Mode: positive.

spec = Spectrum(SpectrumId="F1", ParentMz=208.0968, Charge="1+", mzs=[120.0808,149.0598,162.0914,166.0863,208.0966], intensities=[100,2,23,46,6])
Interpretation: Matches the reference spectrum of N-acetylphenylalanine. Formula C11H13NO3, ion [M+H]+, structure CC(=O)NC(Cc1ccccc1)C(=O)O. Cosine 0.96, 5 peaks. Retention time: 11.9 min.

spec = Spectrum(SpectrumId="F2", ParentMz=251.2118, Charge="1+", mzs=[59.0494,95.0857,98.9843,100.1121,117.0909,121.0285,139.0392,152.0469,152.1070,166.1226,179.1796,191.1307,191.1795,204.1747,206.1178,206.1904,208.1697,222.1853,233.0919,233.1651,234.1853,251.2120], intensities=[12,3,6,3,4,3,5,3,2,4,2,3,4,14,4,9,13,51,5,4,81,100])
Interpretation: Ion formula C15H27N2O+; adduct and structure open. Confidence 0.95. Retention time: 11.7 min.

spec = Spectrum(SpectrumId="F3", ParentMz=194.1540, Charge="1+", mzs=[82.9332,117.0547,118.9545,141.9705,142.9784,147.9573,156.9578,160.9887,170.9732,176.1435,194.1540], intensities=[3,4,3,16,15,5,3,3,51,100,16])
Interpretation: C12H20NO+; most likely C12H19NO as [M+H]+. No structure assigned. Confidence 0.99. Retention time: 9.6 min.

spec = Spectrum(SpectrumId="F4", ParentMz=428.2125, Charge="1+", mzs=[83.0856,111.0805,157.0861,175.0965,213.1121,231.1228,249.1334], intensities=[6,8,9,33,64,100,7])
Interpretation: C17H34NO11+; most likely C17H30O11 as [M+NH4]+. No structure assigned. Class: Saccharolipids. Confidence 0.99. Retention time: 10.4 min.

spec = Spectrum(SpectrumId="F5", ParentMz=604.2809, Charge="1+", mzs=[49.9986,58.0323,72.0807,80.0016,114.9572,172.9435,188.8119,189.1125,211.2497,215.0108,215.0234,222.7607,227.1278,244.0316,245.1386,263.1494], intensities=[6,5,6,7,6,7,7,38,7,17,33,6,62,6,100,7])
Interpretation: C24H46NO16+; most likely C24H42O16 as [M+NH4]+. No structure assigned. Confidence 0.97. Retention time: 11.3 min.

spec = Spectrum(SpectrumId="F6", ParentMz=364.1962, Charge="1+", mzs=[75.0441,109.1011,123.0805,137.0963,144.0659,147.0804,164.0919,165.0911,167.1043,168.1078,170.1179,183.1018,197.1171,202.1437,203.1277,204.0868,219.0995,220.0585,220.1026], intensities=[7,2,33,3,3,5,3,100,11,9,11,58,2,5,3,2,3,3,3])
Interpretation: C16H30NO8+; most likely C16H26O8 as [M+NH4]+. No structure assigned. Confidence 0.98. Retention time: 11.9 min.

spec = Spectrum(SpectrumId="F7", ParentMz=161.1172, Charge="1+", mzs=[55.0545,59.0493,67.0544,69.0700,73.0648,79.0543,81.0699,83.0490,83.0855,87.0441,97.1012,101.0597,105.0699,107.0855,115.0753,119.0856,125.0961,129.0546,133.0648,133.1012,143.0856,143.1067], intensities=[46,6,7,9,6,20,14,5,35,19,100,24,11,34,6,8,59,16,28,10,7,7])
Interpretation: C8H17O3+; most likely C8H16O3 as [M+H]+. No structure assigned. Confidence 0.98. Retention time: 11.8 min.
Ranked candidates for C8H16O3 [M+H]+: 8-Hydroxyoctanoic acid, O=C(O)CCCCCCCO, p=0.32 | 7-Hydroxyoctanoic acid, CC(O)CCCCCC(=O)O, p=0.06 | 3-Hydroxyoctanoic acid, CCCCCC(O)CC(=O)O, p=0.05 | something else, p=0.57

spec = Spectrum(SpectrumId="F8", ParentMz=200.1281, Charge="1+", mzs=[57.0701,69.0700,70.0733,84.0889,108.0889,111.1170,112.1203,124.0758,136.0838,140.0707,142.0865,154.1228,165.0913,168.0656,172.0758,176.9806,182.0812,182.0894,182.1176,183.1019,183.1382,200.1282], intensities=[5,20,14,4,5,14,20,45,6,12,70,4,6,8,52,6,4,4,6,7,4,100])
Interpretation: Ion formula C10H18NO3+; adduct and structure open. Confidence 1.00. Retention time: 9.4 min.

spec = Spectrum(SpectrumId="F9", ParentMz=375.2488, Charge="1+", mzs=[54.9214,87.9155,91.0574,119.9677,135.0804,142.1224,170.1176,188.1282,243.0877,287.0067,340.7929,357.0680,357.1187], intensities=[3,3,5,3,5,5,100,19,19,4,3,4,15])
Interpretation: Ion formula C18H35N2O6+; adduct and structure open. Confidence 0.93. Retention time: 11.1 min.

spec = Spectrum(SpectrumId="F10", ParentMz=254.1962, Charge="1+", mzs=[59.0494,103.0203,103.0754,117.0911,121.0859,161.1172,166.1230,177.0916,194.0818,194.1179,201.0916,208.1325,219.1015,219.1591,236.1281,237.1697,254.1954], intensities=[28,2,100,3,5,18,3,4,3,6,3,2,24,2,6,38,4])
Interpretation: C11H28NO5+; most likely C11H24O5 as [M+NH4]+. No structure assigned. Class: Organooxygen compounds. Confidence 0.97. Retention time: 11.4 min.
Ranked candidates for C11H24O5 [M+NH4]+: 1-[1-[2-(2-methoxyethoxy)ethoxy]propan-2-yloxy]propan-2-ol, COCCOCCOCC(C)OCC(C)O, p=0.09 | COCCOCCCOCCOCCOC (in silico), p=0.06 | COCCOCCOCC(C)OCCOC (in silico), p=0.03 | something else, p=0.82

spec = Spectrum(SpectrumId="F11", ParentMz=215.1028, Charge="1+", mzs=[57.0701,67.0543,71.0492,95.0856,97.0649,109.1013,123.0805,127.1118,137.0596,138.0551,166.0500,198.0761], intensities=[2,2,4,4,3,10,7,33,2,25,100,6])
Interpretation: C9H15N2O4+; most likely C9H11NO4 as [M+NH4]+. No structure assigned. Confidence 0.98. Retention time: 11.7 min.

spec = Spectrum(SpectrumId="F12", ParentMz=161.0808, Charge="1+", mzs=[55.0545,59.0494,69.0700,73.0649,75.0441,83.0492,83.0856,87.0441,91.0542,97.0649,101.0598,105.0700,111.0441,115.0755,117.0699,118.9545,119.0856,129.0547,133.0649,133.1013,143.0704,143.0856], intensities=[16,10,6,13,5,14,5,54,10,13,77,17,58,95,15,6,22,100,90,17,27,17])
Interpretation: C7H13O4+; most likely C7H12O4 as [M+H]+. No structure assigned. Confidence 0.90. Retention time: 10.8 min.
Ranked candidates for C7H12O4 [M+H]+: Methyl hexanedioate, COC(=O)CCCCC(=O)O, p=0.25 | pimelic acid, O=C(O)CCCCCC(=O)O, p=0.07 | something else, p=0.68

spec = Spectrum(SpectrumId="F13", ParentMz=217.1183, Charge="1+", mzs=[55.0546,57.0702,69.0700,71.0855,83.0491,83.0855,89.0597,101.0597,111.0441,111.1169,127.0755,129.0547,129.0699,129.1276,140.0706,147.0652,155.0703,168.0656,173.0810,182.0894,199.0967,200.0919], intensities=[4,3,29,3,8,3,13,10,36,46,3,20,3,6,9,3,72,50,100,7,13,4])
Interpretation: C9H17N2O4+; most likely C9H13NO4 as [M+NH4]+. No structure assigned. Confidence 0.91. Retention time: 10.3 min.

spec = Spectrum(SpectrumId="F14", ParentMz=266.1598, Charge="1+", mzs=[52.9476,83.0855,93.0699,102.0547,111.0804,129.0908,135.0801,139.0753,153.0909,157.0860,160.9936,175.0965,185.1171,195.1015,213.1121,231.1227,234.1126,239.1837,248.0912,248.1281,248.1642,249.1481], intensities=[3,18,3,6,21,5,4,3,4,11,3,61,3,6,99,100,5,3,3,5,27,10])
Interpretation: Ion formula C11H24NO6+; adduct and structure open. Confidence 1.00. Retention time: 11.4 min.

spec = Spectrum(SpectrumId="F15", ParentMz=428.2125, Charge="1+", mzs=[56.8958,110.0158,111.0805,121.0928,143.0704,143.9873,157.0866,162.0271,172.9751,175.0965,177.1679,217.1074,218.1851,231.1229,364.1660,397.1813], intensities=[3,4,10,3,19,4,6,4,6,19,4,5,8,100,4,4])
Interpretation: C17H34NO11+; most likely C17H30O11 as [M+NH4]+. No structure assigned. Confidence 0.98. Retention time: 11.3 min.

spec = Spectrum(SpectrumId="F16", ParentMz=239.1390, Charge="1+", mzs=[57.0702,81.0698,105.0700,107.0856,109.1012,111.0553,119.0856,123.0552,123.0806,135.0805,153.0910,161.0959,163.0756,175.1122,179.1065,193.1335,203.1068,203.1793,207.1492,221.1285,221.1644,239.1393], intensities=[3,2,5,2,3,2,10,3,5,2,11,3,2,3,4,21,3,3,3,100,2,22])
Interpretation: C12H19N2O3+; most likely C12H18N2O3 as [M+H]+. No structure assigned. Confidence 0.92. Retention time: 11.4 min.

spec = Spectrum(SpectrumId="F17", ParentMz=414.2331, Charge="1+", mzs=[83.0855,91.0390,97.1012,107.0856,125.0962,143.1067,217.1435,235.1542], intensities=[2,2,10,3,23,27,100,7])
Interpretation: C17H36NO10+; most likely C17H32O10 as [M+NH4]+. No structure assigned. Class: Fatty Acyls. Confidence 0.99. Retention time: 10.7 min.

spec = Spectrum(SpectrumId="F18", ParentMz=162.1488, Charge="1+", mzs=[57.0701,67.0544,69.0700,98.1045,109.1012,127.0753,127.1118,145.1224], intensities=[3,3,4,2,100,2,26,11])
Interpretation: C8H20NO2+; most likely C8H16O2 as [M+NH4]+. No structure assigned. Confidence 0.96. Retention time: 11.8 min.

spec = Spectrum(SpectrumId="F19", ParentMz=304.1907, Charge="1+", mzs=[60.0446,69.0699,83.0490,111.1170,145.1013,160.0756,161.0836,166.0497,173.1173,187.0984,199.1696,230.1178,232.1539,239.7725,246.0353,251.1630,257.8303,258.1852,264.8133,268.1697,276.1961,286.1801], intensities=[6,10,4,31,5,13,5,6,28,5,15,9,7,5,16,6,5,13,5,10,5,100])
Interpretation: Ion formula C18H26NO3+; adduct and structure open. Confidence 0.99. Retention time: 11.8 min.

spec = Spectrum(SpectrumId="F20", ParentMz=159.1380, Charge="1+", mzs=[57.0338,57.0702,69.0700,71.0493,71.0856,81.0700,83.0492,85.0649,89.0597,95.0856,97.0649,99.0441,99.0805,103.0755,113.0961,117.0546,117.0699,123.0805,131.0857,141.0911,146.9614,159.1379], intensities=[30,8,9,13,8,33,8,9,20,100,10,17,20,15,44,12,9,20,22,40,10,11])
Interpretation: C9H19O2+; most likely C9H18O2 as [M+H]+. No structure assigned. Confidence 0.98. Retention time: 11.7 min.
Ranked candidates for C9H18O2 [M+H]+: 7-methyloctanoic acid, CC(C)CCCCCC(=O)O, p=0.03 | Perlargonic acid, CCCCCCCCC(=O)O, p=0.03 | 6-methyloctanoic acid, CCC(C)CCCCC(=O)O, p=0.03 | 4-Methyl-octanoic Acid, CCCCC(C)CCC(=O)O, p=0.03 | something else, p=0.88

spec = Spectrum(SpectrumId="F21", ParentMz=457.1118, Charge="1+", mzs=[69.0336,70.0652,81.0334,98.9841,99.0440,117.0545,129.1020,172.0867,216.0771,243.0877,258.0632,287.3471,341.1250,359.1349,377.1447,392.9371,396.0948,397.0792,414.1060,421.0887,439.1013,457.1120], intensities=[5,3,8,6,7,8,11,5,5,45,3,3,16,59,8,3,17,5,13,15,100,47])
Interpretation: [M+H]+ of C17H21N4O9P. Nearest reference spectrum flavin mononucleotide, c12nc3cc(C)c(C)cc3n(CC(O)C(O)C(O)COP(=O)(O)O)c-1nc(=O)[nH]c2=O; the fit is partial, so an isomer is as likely. Compound class: Nucleosides, nucleotides, and analogues > Flavin nucleotides. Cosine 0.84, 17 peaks. Retention time: 11.2 min.

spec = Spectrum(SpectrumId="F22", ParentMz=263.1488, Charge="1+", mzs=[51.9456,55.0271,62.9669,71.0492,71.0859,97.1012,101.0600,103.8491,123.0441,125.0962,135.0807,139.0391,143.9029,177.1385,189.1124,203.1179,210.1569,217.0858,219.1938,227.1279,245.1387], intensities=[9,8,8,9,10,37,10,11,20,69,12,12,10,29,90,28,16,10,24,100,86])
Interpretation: C12H23O6+; most likely C12H22O6 as [M+H]+. No structure assigned. Class: Hydroxy acids and derivatives. Confidence 0.90. Retention time: 12.0 min.

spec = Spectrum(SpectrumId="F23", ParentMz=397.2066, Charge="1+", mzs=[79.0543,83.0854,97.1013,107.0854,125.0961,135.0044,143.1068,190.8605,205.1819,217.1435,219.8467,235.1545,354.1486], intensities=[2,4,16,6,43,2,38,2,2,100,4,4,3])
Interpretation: C17H33O10+; most likely C17H32O10 as [M+H]+. No structure assigned. Confidence 0.99. Retention time: 10.7 min.

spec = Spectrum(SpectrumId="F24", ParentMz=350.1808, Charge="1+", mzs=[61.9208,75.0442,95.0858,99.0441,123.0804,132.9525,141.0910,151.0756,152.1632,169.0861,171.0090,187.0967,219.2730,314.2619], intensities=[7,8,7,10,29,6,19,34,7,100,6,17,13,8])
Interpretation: C15H28NO8+; most likely C15H24O8 as [M+NH4]+. No structure assigned. Confidence 0.94. Retention time: 9.0 min.

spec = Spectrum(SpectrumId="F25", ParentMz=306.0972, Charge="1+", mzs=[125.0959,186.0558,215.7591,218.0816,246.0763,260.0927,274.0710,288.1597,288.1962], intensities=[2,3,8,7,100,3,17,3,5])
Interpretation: C15H16NO6+; most likely C15H15NO6 as [M+H]+. No structure assigned. Confidence 0.89. Retention time: 11.6 min.

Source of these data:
Source given for the study: environmental samples
Extract: PPL solid-phase extraction
Material: algae extract
Method: laboratory 24
Title: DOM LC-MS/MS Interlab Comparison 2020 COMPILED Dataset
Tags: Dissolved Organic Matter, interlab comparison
